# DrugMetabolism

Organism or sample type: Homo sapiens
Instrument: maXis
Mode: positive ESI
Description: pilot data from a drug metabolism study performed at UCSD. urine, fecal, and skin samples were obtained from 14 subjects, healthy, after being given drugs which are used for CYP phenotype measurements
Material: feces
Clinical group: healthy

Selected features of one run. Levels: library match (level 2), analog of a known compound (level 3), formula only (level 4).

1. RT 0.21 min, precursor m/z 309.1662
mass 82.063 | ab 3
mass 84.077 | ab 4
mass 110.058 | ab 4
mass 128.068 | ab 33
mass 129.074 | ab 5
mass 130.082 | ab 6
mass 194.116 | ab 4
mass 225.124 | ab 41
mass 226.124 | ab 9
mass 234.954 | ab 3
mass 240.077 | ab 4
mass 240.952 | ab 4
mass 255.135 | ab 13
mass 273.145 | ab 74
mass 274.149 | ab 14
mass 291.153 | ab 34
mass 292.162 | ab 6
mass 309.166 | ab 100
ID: Level 3: C12H24N2O7 | [M+H]+ | fructosyl-lysine or isomer | NC(CCCCNCC(=O)C(O)C(O)C(O)CO)C(=O)O.
Peak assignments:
- 309.166 precursor
- 291.153 C12H23N2O6+ (loss of H2O)
- 273.145 C12H21N2O5+ (loss of 2 H2O)
- 255.135 C12H19N2O4+ (loss of 3 H2O)
- 225.124 C11H17N2O3+ (loss of CH8O4)
- 194.116 C11H16NO2+
- 110.058 C6H8NO+
- 82.063 C5H8N+

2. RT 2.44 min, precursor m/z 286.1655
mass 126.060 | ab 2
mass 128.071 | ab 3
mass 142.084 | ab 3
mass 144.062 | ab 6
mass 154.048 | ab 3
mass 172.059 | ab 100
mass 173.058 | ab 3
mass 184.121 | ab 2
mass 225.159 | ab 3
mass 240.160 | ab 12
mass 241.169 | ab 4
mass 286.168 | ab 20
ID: Likely formula C14H23NO5 ([M+H]+, ion C14H24NO5+).
Peak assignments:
- 240.160 C13H22NO3+ (loss of CH2O2)
- 172.059 C7H10NO4+

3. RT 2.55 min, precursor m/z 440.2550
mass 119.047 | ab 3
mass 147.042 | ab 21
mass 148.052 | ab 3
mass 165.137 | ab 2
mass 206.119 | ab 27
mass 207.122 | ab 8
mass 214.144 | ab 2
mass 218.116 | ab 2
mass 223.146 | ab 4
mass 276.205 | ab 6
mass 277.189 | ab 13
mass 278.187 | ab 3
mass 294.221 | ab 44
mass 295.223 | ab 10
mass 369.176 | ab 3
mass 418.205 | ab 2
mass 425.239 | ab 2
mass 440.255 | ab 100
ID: Likely formula C25H33N3O4 ([M+H]+, ion C25H34N3O4+). Likely class: Cinnamic acids and derivatives.
Peak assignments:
- 440.255 precursor
- 369.176 C21H25N2O4+ (loss of C4H9N)
- 294.221 C21H28N+
- 277.189 C16H25N2O2+
- 276.205 C16H26N3O+
- 223.146 C17H19+
- 218.116 C13H16NO2+
- 214.144 C11H20NO3+
- 165.137 C10H17N2+
- 147.042 C9H7O2+
Ranked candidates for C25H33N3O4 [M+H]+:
- 13% NCCCCN(CCCNC(=O)CCc1ccc(O)cc1)C(=O)C=Cc1ccc(O)cc1 (in silico)
- 9% O=C(C=Cc1ccc(O)cc1)NCCCCNCCCNC(=O)CCc1ccc(O)cc1 (in silico)
- 78% none of these

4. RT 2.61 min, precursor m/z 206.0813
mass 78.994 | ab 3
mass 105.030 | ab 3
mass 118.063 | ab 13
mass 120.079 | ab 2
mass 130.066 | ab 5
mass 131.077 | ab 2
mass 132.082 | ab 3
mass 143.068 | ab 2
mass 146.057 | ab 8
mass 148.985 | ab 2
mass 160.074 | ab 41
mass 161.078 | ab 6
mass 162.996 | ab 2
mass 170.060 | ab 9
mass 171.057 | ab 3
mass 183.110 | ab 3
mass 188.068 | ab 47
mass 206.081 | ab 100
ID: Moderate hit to Indolelactic acid, O=C(O)C(O)Cc1c[nH]c2ccccc12; C11H11NO3 as [M+H]+. The formula is firmer than the structure.
Peak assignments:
- 206.081 precursor
- 188.068 C11H10NO2+ (loss of H2O)
- 170.060 C11H8NO+ (loss of 2 H2O)
- 160.074 C10H10NO+ (loss of CH2O2)
- 132.082 C9H10N+ (loss of C2H2O3)
- 130.066 C9H8N+ (loss of C2H4O3)

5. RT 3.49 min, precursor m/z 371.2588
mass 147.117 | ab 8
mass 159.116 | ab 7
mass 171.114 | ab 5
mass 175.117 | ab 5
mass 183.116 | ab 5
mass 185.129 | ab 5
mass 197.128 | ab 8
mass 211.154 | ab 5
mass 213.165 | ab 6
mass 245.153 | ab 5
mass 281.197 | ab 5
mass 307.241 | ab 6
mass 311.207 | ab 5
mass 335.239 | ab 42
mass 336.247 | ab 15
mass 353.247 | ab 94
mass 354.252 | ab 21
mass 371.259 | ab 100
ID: Ion formula C24H35O3+; adduct and structure open. Possibly formed in the source.
Peak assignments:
- 371.259 precursor
- 353.247 C24H33O2+ (loss of H2O)
- 307.241 C23H31+ (loss of CH2O2 + H2O)
- 245.153 C16H21O2+
- 183.116 C14H15+
- 171.114 C13H15+
- 159.116 C12H15+
- 147.117 C11H15+

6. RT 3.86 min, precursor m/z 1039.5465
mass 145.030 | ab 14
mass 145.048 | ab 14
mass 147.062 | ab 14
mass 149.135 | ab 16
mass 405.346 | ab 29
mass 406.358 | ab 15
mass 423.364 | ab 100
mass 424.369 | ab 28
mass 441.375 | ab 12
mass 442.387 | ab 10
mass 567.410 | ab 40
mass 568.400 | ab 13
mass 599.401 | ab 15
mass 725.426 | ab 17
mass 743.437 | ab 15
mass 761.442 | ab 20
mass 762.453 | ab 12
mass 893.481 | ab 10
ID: [M+H]+ of C53H82O20: 3-Rha(1-2)Ara(1-2)GluA-22-DDMP Soyasaponenol B (NMR), CC1=C(O)C(=O)CC(OC2CC(C)(C)CC3C4=CCC5C6(C)CCC(OC7OC(C(=O)O)C(O)C(O)C7OC7OCC(O)C(O)C7OC7OC(C)C(O)C(O)C7O)C(C)(CO)C6CCC5(C)C4(C)CCC23C)O1, or an isomer much like it. Likely class: Organooxygen compounds.
Peak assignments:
- 893.481 C47H73O16+
- 441.375 C30H49O2+
- 423.364 C30H47O+
- 405.346 C30H45+
- 145.048 C6H9O4+
Ranked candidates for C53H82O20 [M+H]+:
- 94% 3-Rha(1-2)Ara(1-2)GluA-22-DDMP Soyasaponenol B (NMR), CC1=C(O)C(=O)CC(OC2CC(C)(C)CC3C4=CCC5C6(C)CCC(OC7OC(C(=O)O)C(O)C(O)C7OC7OCC(O)C(O)C7OC7OC(C)C(O)C(O)C7O)C(C)(CO)C6CCC5(C)C4(C)CCC23C)O1
- 6% none of these

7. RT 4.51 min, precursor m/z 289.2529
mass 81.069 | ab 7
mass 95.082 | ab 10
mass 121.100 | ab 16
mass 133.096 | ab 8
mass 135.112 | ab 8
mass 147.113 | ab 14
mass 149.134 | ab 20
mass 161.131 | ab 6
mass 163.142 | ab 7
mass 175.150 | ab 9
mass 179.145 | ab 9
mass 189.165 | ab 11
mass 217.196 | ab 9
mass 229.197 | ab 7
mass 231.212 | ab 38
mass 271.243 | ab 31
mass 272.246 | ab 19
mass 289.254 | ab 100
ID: Ion formula C20H33O+; adduct and structure open.
Peak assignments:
- 289.254 precursor
- 271.243 C20H31+ (loss of H2O)
- 231.212 C17H27+ (loss of C3H6O)
- 217.196 C16H25+ (loss of C4H8O)
- 189.165 C14H21+
- 161.131 C12H17+
- 121.100 C9H13+
- 81.069 C6H9+

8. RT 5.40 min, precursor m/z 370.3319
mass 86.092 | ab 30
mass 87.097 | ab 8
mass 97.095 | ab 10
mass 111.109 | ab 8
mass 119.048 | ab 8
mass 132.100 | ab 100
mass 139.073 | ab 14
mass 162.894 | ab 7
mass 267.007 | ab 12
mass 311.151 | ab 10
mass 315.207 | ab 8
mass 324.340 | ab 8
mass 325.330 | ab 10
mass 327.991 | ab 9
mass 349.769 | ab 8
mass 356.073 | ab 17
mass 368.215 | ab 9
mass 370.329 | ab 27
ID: Ion formula C22H44NO3+; adduct and structure open.
Peak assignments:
- 370.329 precursor
- 132.100 C6H14NO2+
- 119.048 C8H7O+

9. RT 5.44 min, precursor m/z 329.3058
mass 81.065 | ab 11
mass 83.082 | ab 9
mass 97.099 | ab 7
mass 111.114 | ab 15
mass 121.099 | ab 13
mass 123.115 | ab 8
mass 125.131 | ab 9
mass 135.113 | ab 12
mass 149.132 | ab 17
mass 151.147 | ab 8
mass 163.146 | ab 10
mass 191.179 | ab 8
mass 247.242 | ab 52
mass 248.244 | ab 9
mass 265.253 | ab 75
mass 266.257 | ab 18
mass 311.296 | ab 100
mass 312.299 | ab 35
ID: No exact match. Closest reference: Methyl 12-hydroxyoctadecanoate, CCCCCCC(O)CCCCCCCCCCC(=O)OC ([M+H]+ 315.2894), shifted by +14.0157 (+CH2). Formula C20H40O3, [M+H]+. Most simply one more CH2 (methylated form or homolog), position undetermined. The link is tentative.
Peak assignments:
- 311.296 C20H39O2+ (loss of H2O)
- 265.253 C18H33O+ (loss of C2H8O2)
- 247.242 C18H31+ (loss of C2H10O3)
- 163.146 C12H19+
- 151.147 C11H19+
- 149.132 C11H17+
- 125.131 C9H17+
- 123.115 C9H15+
- 97.099 C7H13+

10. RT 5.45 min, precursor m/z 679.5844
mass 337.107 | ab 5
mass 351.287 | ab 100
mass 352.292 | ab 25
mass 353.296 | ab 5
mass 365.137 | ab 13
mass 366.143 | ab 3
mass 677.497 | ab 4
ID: Ion formula C40H80NaO6+; adduct and structure open.

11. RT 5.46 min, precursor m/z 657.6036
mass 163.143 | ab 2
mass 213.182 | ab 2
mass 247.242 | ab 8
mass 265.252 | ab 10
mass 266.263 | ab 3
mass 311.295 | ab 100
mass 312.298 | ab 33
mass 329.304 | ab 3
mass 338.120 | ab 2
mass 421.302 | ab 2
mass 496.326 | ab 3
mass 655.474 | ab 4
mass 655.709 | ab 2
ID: Ion formula C40H81O6+; adduct and structure open.
Peak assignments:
- 311.295 C20H39O2+
- 265.252 C18H33O+
- 247.242 C18H31+
